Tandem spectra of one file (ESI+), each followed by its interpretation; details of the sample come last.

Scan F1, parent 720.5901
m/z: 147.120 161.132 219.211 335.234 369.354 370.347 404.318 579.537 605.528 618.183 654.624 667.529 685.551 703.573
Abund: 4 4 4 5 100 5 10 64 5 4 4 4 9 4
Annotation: Ion formula C47H78NO4+; adduct and structure open. Class: Steroids and steroid derivatives. Estimated probability 0.97. RT = 8.6 min.
Annotated peaks: m/z 335.234 C24H31O+ | m/z 369.354 C27H45+ | m/z 370.347 C26H44N+ | m/z 404.318 C25H42NO3+ | m/z 605.528 C42H69O2+ | m/z 685.551 C47H73O3+ loss of H2O + NH3

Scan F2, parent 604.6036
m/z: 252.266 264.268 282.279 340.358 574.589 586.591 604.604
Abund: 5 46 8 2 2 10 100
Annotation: Ion formula C40H78NO2+; adduct and structure open. Class: Sphingolipids. Estimated probability 1.00. RT = 8.5 min.
Annotated peaks: m/z 252.266 C17H34N+ | m/z 264.268 C18H34N+ | m/z 282.279 C18H36NO+ | m/z 340.358 C22H46NO+ | m/z 574.589 C39H76NO+ loss of CH2O | m/z 586.591 C40H76NO+ loss of H2O | m/z 604.604 precursor

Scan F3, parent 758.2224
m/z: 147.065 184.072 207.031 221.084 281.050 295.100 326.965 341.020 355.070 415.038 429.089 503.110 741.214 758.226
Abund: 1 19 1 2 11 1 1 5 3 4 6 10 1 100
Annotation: No annotation. RT = 8.6 min

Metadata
Organism or sample type: Mus musculus
This injection: material: plasma; time: 16 weeks of age; treatment: control diet; strain: C57BL/6
Data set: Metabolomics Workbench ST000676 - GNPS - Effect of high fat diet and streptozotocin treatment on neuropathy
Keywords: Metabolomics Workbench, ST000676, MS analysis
